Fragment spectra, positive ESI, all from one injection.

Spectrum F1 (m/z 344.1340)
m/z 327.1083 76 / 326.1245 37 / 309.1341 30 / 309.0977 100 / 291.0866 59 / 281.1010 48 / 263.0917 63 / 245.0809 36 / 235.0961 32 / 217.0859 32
The ion is C15H22NO8+. Retention time: 2.3 min.
Peak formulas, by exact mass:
327.1083: C15H19O8+ loss of NH3
326.1245: C15H20NO7+ loss of H2O
309.0977: C15H17O7+ loss of H2O + NH3
291.0866: C15H15O6+ loss of 2 H2O + NH3
263.0917: C14H15O5+ loss of CH7NO3
245.0809: C14H13O4+ loss of CH9NO4
217.0859: C13H13O3+

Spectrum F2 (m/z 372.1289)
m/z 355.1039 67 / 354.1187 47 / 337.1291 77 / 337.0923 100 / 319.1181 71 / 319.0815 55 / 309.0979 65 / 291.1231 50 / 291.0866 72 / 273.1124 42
The ion is C16H22NO9+. Retention time: 2.4 min.
Peak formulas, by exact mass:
355.1039: C16H19O9+ loss of NH3
354.1187: C16H20NO8+ loss of H2O
337.0923: C16H17O8+ loss of H2O + NH3
319.0815: C16H15O7+ loss of 2 H2O + NH3
309.0979: C15H17O7+ loss of CH5NO2
291.0866: C15H15O6+ loss of CH7NO3

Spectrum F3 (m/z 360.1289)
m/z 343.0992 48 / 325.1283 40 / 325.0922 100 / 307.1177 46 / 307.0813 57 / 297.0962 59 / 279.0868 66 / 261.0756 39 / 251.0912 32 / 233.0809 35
Ion C15H22NO9+, likely [M+NH4]+ of C15H18O9; structure open. Retention time: 2.2 min.
Peak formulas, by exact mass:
325.0922: C15H17O8+ loss of H2O + NH3
307.0813: C15H15O7+ loss of 2 H2O + NH3
279.0868: C14H15O6+ loss of CH7NO3
261.0756: C14H13O5+ loss of CH9NO4
251.0912: C13H15O5+
233.0809: C13H13O4+

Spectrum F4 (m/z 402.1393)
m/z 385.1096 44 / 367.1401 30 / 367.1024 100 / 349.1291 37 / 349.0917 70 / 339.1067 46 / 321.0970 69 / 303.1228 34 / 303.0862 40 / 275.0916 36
Ion C17H24NO10+, likely [M+NH4]+ of C17H20O10; structure open. Retention time: 2.4 min.
Peak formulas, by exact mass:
367.1024: C17H19O9+ loss of H2O + NH3
349.0917: C17H17O8+ loss of 2 H2O + NH3
321.0970: C16H17O7+ loss of CH7NO3
303.0862: C16H15O6+ loss of CH9NO4
275.0916: C15H15O5+

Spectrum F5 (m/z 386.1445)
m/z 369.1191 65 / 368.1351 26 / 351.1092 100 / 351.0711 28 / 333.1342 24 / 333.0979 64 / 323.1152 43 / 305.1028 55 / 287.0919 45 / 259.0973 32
The ion is C17H24NO9+. Retention time: 2.2 min.
Peak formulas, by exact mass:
369.1191: C17H21O9+ loss of NH3
368.1351: C17H22NO8+ loss of H2O
351.1092: C17H19O8+ loss of H2O + NH3
333.0979: C17H17O7+ loss of 2 H2O + NH3
305.1028: C16H17O6+ loss of CH7NO3
287.0919: C16H15O5+ loss of CH9NO4
259.0973: C15H15O4+

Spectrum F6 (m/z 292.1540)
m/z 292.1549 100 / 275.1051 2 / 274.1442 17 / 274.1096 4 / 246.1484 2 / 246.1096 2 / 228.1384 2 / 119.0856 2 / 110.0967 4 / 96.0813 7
Ion C16H22NO4+, likely [M+H]+ of C16H21NO4; structure open. Retention time: 2.3 min.
Peak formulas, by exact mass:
292.1549: precursor
274.1442: C16H20NO3+ loss of H2O
228.1384: C15H18NO+ loss of CH2O2 + H2O
119.0856: C9H11+
110.0967: C7H12N+
96.0813: C6H10N+

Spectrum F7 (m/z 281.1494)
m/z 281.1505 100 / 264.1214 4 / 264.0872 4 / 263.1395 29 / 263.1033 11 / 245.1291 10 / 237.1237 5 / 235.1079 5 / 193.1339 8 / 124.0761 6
The ion is C14H21N2O4+. Retention time: 2.4 min.
Peak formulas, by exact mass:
281.1505: precursor
263.1395: C14H19N2O3+ loss of H2O
245.1291: C14H17N2O2+ loss of 2 H2O
237.1237: C12H17N2O3+ loss of C2H4O
235.1079: C12H15N2O3+ loss of C2H6O
193.1339: C11H17N2O+ loss of C3H4O3
124.0761: C7H10NO+

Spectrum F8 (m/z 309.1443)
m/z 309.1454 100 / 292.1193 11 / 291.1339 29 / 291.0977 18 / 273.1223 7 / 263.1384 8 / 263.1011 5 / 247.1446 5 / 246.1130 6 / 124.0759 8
The ion is C15H21N2O5+. Retention time: 2.5 min.
Peak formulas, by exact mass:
309.1454: precursor
292.1193: C15H18NO5+ loss of NH3
291.1339: C15H19N2O4+ loss of H2O
247.1446: C14H19N2O2+ loss of CH2O3
246.1130: C14H16NO3+ loss of CH5NO2
124.0759: C7H10NO+

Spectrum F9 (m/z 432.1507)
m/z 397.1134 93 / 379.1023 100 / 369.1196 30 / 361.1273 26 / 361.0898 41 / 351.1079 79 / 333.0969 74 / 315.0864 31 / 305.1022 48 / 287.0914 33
Ion C18H26NO11+, likely [M+NH4]+ of C18H22O11; structure open. Retention time: 2.1 min.
Peak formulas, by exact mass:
397.1134: C18H21O10+ loss of H2O + NH3
379.1023: C18H19O9+ loss of 2 H2O + NH3
369.1196: C17H21O9+ loss of CH5NO2
351.1079: C17H19O8+ loss of CH7NO3
333.0969: C17H17O7+ loss of CH9NO4
315.0864: C17H15O6+
305.1022: C16H17O6+
287.0914: C16H15O5+

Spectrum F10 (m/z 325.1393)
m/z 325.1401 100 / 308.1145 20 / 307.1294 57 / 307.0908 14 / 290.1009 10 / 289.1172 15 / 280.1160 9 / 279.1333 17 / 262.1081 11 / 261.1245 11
The ion is C15H21N2O6+. Retention time: 2.3 min.
Peak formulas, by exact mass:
325.1401: precursor
308.1145: C15H18NO6+ loss of NH3
307.1294: C15H19N2O5+ loss of H2O
262.1081: C14H16NO4+ loss of CH5NO2
261.1245: C14H17N2O3+ loss of CH2O2 + H2O

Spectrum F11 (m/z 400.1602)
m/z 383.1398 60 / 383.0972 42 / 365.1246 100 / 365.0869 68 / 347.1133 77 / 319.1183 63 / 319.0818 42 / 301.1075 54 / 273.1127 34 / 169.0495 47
The ion is C18H26NO9+. Retention time: 2.5 min.
Peak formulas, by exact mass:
365.1246: C18H21O8+ loss of H2O + NH3
347.1133: C18H19O7+ loss of 2 H2O + NH3
319.1183: C17H19O6+ loss of CH7NO3
319.0818: C16H15O7+ loss of C2H11NO2
301.1075: C17H17O5+ loss of CH9NO4
273.1127: C16H17O4+
169.0495: C8H9O4+

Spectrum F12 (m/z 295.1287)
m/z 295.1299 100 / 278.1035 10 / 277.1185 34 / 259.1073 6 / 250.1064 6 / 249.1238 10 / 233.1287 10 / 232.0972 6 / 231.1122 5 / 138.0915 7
The ion is C14H19N2O5+. Retention time: 2.1 min.
Peak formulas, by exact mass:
295.1299: precursor
278.1035: C14H16NO5+ loss of NH3
277.1185: C14H17N2O4+ loss of H2O
249.1238: C13H17N2O3+ loss of CH2O2
233.1287: C13H17N2O2+ loss of CH2O3
232.0972: C13H14NO3+ loss of CH5NO2
138.0915: C8H12NO+

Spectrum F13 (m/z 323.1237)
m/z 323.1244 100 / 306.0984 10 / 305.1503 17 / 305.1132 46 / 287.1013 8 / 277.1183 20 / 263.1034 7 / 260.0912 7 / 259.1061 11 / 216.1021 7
The ion is C15H19N2O6+. Retention time: 2.1 min.
Peak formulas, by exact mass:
323.1244: precursor
306.0984: C15H16NO6+ loss of NH3
305.1132: C15H17N2O5+ loss of H2O
277.1183: C14H17N2O4+ loss of CH2O2
263.1034: C13H15N2O4+ loss of C2H4O2
259.1061: C11H17NO6+•
216.1021: C13H14NO2+

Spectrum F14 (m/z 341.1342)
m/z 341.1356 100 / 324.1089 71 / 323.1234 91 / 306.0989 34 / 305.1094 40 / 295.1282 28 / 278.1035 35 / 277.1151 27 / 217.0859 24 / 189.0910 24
The ion is C15H21N2O7+. Retention time: 2.3 min.
Peak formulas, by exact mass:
341.1356: precursor
324.1089: C15H18NO7+ loss of NH3
323.1234: C15H19N2O6+ loss of H2O
306.0989: C15H16NO6+ loss of H2O + NH3
278.1035: C14H16NO5+ loss of CH5NO2
217.0859: C13H13O3+
189.0910: C12H13O2+

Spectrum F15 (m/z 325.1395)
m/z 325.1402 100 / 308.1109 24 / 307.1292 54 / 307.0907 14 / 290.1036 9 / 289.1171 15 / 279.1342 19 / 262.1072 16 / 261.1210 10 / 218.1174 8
The ion is C15H21N2O6+. Retention time: 2.4 min.
Peak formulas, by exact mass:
325.1402: precursor
307.1292: C15H19N2O5+ loss of H2O
290.1036: C15H16NO5+ loss of H2O + NH3
279.1342: C14H19N2O4+ loss of CH2O2
262.1072: C14H16NO4+ loss of CH5NO2
218.1174: C13H16NO2+

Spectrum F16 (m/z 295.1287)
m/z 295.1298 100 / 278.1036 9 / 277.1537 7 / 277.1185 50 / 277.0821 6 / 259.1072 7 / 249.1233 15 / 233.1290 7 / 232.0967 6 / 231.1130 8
The ion is C14H19N2O5+. Retention time: 2.3 min.
Peak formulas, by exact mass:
295.1298: precursor
278.1036: C14H16NO5+ loss of NH3
277.1185: C14H17N2O4+ loss of H2O
249.1233: C13H17N2O3+ loss of CH2O2
233.1290: C13H17N2O2+ loss of CH2O3
232.0967: C13H14NO3+ loss of CH5NO2
231.1130: C13H15N2O2+ loss of CH2O2 + H2O

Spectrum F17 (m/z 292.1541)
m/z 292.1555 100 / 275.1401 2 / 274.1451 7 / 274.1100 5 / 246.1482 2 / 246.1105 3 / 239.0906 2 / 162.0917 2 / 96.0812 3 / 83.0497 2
The ion is C16H22NO4+. Retention time: 2.2 min.
Peak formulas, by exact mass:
292.1555: precursor
274.1451: C16H20NO3+ loss of H2O
162.0917: C10H12NO+
96.0812: C6H10N+
83.0497: C5H7O+
Chance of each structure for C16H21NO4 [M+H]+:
19% 4-cyano-4-(3,4-dimethoxyphenyl)-5-methylhexanoic acid, COc1ccc(C(C#N)(CCC(=O)O)C(C)C)cc1OC
6% CCN(CC)c1ccc2c(c1)OC(=O)C(CC(=O)O)C2C
3% CCC1CN(C)c2cc(C(=O)CCCC(=O)O)ccc2O1
72% not listed

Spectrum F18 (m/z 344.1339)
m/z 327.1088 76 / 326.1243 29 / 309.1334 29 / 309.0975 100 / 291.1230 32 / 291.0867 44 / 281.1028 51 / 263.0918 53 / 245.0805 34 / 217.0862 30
The ion is C15H22NO8+. Retention time: 2.4 min.
Peak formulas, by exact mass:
327.1088: C15H19O8+ loss of NH3
326.1243: C15H20NO7+ loss of H2O
309.0975: C15H17O7+ loss of H2O + NH3
291.0867: C15H15O6+ loss of 2 H2O + NH3
281.1028: C14H17O6+ loss of CH5NO2
263.0918: C14H15O5+ loss of CH7NO3
217.0862: C13H13O3+

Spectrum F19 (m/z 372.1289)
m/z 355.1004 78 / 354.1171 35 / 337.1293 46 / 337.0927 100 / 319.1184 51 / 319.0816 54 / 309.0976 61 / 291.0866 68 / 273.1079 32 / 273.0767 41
The ion is C16H22NO9+. Retention time: 2.1 min.
Peak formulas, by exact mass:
337.0927: C16H17O8+ loss of H2O + NH3
319.0816: C16H15O7+ loss of 2 H2O + NH3
309.0976: C15H17O7+ loss of CH5NO2
291.0866: C15H15O6+ loss of CH7NO3
273.0767: C15H13O5+ loss of CH9NO4

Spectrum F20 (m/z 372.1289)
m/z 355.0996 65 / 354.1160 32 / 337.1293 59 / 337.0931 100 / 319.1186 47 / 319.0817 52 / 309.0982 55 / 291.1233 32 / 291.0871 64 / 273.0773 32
The ion is C16H22NO9+. Retention time: 2.2 min.
Peak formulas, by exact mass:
337.0931: C16H17O8+ loss of H2O + NH3
319.0817: C16H15O7+ loss of 2 H2O + NH3
309.0982: C15H17O7+ loss of CH5NO2
291.0871: C15H15O6+ loss of CH7NO3
273.0773: C15H13O5+ loss of CH9NO4

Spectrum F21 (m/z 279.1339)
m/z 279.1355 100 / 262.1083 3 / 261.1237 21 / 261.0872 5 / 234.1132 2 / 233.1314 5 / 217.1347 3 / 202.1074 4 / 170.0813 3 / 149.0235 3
The ion is C14H19N2O4+. Retention time: 2.1 min.
Peak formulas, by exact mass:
279.1355: precursor
262.1083: C14H16NO4+ loss of NH3
261.1237: C14H17N2O3+ loss of H2O
234.1132: C13H16NO3+ loss of CH3NO
217.1347: C13H17N2O+ loss of CH2O3
202.1074: C9H16NO4+ loss of C5H3N
170.0813: C8H12NO3+
149.0235: C8H5O3+

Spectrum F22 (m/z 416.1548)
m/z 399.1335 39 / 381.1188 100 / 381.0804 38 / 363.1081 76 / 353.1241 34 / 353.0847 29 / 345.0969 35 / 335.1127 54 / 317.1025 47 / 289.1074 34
Ion C18H26NO10+, likely [M+NH4]+ of C18H22O10; structure open. Retention time: 2.3 min.
Peak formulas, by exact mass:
381.1188: C18H21O9+ loss of H2O + NH3
363.1081: C18H19O8+ loss of 2 H2O + NH3
353.1241: C17H21O8+ loss of CH5NO2
345.0969: C18H17O7+ loss of H9NO3
335.1127: C17H19O7+ loss of CH7NO3
317.1025: C17H17O6+ loss of CH9NO4
289.1074: C16H17O5+

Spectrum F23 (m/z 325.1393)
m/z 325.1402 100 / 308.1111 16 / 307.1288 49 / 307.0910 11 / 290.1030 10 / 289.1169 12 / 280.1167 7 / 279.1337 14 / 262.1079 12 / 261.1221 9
The ion is C15H21N2O6+. Retention time: 2.2 min.
Peak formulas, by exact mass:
325.1402: precursor
307.1288: C15H19N2O5+ loss of H2O
290.1030: C15H16NO5+ loss of H2O + NH3
279.1337: C14H19N2O4+ loss of CH2O2
262.1079: C14H16NO4+ loss of CH5NO2

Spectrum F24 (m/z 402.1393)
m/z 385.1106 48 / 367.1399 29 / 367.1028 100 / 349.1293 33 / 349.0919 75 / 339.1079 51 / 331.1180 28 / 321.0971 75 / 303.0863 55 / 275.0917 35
Ion C17H24NO10+, likely [M+NH4]+ of C17H20O10; structure open. Retention time: 2.2 min.
Peak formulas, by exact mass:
367.1028: C17H19O9+ loss of H2O + NH3
349.0919: C17H17O8+ loss of 2 H2O + NH3
339.1079: C16H19O8+ loss of CH5NO2
321.0971: C16H17O7+ loss of CH7NO3
303.0863: C16H15O6+ loss of CH9NO4
275.0917: C15H15O5+

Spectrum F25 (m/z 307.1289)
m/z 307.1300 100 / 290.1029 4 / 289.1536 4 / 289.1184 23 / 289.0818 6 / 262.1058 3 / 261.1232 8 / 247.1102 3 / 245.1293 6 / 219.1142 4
The ion is C15H19N2O5+. Retention time: 2.2 min.
Peak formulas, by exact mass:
307.1300: precursor
290.1029: C15H16NO5+ loss of NH3
289.1184: C15H17N2O4+ loss of H2O
261.1232: C14H17N2O3+ loss of CH2O2
245.1293: C14H17N2O2+ loss of CH2O3
219.1142: C12H15N2O2+ loss of C3H4O3

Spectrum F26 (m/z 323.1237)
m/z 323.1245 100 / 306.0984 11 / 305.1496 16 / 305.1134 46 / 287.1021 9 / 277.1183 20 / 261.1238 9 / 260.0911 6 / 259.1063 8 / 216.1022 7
The ion is C15H19N2O6+. Retention time: 2.2 min.
Peak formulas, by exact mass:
323.1245: precursor
306.0984: C15H16NO6+ loss of NH3
305.1134: C15H17N2O5+ loss of H2O
277.1183: C14H17N2O4+ loss of CH2O2
261.1238: C14H17N2O3+ loss of CH2O3
259.1063: C11H17NO6+•
216.1022: C13H14NO2+

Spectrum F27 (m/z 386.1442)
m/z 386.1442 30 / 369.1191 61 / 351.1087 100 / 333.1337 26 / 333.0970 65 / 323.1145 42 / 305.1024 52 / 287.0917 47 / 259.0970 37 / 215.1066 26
The ion is C17H24NO9+. Retention time: 2.3 min.
Peak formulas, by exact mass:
386.1442: precursor
369.1191: C17H21O9+ loss of NH3
351.1087: C17H19O8+ loss of H2O + NH3
333.0970: C17H17O7+ loss of 2 H2O + NH3
323.1145: C16H19O7+ loss of CH5NO2
305.1024: C16H17O6+ loss of CH7NO3
287.0917: C16H15O5+ loss of CH9NO4
259.0970: C15H15O4+
215.1066: C14H15O2+

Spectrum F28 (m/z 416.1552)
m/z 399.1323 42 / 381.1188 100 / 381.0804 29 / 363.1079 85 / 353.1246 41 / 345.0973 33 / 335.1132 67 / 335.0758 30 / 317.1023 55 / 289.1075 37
Ion C18H26NO10+, likely [M+NH4]+ of C18H22O10; structure open. Retention time: 2.4 min.
Peak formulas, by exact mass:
381.1188: C18H21O9+ loss of H2O + NH3
363.1079: C18H19O8+ loss of 2 H2O + NH3
353.1246: C17H21O8+ loss of CH5NO2
345.0973: C18H17O7+ loss of H9NO3
335.1132: C17H19O7+ loss of CH7NO3
335.0758: C16H15O8+ loss of C2H11NO2
317.1023: C17H17O6+ loss of CH9NO4
289.1075: C16H17O5+

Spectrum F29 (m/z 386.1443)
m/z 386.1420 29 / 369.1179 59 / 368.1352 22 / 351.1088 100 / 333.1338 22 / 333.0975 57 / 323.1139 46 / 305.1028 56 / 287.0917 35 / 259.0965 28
The ion is C17H24NO9+. Retention time: 2.4 min.
Peak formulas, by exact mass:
386.1420: precursor
369.1179: C17H21O9+ loss of NH3
368.1352: C17H22NO8+ loss of H2O
351.1088: C17H19O8+ loss of H2O + NH3
333.0975: C17H17O7+ loss of 2 H2O + NH3
323.1139: C16H19O7+ loss of CH5NO2
305.1028: C16H17O6+ loss of CH7NO3
287.0917: C16H15O5+ loss of CH9NO4
259.0965: C15H15O4+

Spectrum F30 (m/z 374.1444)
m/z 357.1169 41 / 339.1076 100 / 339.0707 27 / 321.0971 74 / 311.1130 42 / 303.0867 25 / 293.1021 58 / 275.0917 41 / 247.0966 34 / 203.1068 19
Ion C16H24NO9+, likely [M+NH4]+ of C16H20O9; structure open. Retention time: 2.4 min.
Peak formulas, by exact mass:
339.1076: C16H19O8+ loss of H2O + NH3
321.0971: C16H17O7+ loss of 2 H2O + NH3
311.1130: C15H19O7+ loss of CH5NO2
303.0867: C16H15O6+ loss of H9NO3
293.1021: C15H17O6+ loss of CH7NO3
275.0917: C15H15O5+ loss of CH9NO4
247.0966: C14H15O4+
203.1068: C13H15O2+

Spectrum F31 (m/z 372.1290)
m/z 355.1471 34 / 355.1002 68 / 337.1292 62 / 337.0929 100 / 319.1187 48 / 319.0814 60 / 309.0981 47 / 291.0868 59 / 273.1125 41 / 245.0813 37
The ion is C16H22NO9+. Retention time: 2.3 min.
Peak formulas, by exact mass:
337.0929: C16H17O8+ loss of H2O + NH3
319.0814: C16H15O7+ loss of 2 H2O + NH3
309.0981: C15H17O7+ loss of CH5NO2
291.0868: C15H15O6+ loss of CH7NO3
245.0813: C14H13O4+

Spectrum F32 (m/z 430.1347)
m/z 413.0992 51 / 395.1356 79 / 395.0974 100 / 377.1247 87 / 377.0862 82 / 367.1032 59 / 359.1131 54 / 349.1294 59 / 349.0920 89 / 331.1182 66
Ion C18H24NO11+, likely [M+NH4]+ of C18H20O11; structure open. Retention time: 2.4 min.
Peak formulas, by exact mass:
395.0974: C18H19O10+ loss of H2O + NH3
367.1032: C17H19O9+ loss of CH5NO2
349.0920: C17H17O8+ loss of CH7NO3

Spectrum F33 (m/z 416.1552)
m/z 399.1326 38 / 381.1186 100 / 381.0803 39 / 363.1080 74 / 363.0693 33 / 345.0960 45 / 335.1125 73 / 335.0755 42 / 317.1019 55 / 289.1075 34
Ion C18H26NO10+, likely [M+NH4]+ of C18H22O10; structure open. Retention time: 2.2 min.
Peak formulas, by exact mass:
381.1186: C18H21O9+ loss of H2O + NH3
363.1080: C18H19O8+ loss of 2 H2O + NH3
335.1125: C17H19O7+ loss of CH7NO3
317.1019: C17H17O6+ loss of CH9NO4
289.1075: C16H17O5+

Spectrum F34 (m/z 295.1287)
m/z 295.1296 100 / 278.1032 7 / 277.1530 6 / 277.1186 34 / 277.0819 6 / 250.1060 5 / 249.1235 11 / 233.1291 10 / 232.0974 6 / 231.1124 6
The ion is C14H19N2O5+. Retention time: 2.2 min.
Peak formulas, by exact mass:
295.1296: precursor
278.1032: C14H16NO5+ loss of NH3
277.1186: C14H17N2O4+ loss of H2O
249.1235: C13H17N2O3+ loss of CH2O2
233.1291: C13H17N2O2+ loss of CH2O3
232.0974: C13H14NO3+ loss of CH5NO2

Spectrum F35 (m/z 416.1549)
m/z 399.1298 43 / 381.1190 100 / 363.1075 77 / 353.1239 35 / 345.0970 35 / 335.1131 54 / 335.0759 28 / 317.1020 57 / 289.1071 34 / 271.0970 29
Ion C18H26NO10+, likely [M+NH4]+ of C18H22O10; structure open. Retention time: 2.5 min.
Peak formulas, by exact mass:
399.1298: C18H23O10+ loss of NH3
381.1190: C18H21O9+ loss of H2O + NH3
363.1075: C18H19O8+ loss of 2 H2O + NH3
353.1239: C17H21O8+ loss of CH5NO2
345.0970: C18H17O7+ loss of H9NO3
335.1131: C17H19O7+ loss of CH7NO3
335.0759: C16H15O8+ loss of C2H11NO2
317.1020: C17H17O6+ loss of CH9NO4
289.1071: C16H17O5+
271.0970: C16H15O4+

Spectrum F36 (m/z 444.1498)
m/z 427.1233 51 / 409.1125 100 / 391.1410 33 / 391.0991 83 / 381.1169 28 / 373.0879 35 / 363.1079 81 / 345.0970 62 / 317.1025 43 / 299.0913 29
Ion C19H26NO11+, likely [M+NH4]+ of C19H22O11; structure open. Retention time: 2.4 min.
Peak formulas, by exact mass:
427.1233: C19H23O11+ loss of NH3
409.1125: C19H21O10+ loss of H2O + NH3
363.1079: C18H19O8+ loss of CH7NO3
345.0970: C18H17O7+ loss of CH9NO4
317.1025: C17H17O6+
299.0913: C17H15O5+

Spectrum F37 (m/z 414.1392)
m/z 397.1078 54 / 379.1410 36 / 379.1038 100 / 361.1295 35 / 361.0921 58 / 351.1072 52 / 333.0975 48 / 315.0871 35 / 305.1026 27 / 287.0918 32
The ion is C18H24NO10+. Retention time: 2.4 min.
Peak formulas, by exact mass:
379.1038: C18H19O9+ loss of H2O + NH3
361.0921: C18H17O8+ loss of 2 H2O + NH3
351.1072: C17H19O8+ loss of CH5NO2
333.0975: C17H17O7+ loss of CH7NO3
315.0871: C17H15O6+ loss of CH9NO4
305.1026: C16H17O6+
287.0918: C16H15O5+

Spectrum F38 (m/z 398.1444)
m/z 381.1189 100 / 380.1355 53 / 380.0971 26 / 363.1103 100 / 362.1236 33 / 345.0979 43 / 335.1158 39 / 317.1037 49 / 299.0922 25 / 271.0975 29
The ion is C18H24NO9+. Retention time: 2.4 min.
Peak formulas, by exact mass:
381.1189: C18H21O9+ loss of NH3
380.1355: C18H22NO8+ loss of H2O
362.1236: C18H20NO7+ loss of 2 H2O
345.0979: C18H17O7+ loss of 2 H2O + NH3
317.1037: C17H17O6+ loss of CH7NO3
299.0922: C17H15O5+ loss of CH9NO4
271.0975: C16H15O4+

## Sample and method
Source given for the study: environmental samples
MS platform: Q Exactive
Study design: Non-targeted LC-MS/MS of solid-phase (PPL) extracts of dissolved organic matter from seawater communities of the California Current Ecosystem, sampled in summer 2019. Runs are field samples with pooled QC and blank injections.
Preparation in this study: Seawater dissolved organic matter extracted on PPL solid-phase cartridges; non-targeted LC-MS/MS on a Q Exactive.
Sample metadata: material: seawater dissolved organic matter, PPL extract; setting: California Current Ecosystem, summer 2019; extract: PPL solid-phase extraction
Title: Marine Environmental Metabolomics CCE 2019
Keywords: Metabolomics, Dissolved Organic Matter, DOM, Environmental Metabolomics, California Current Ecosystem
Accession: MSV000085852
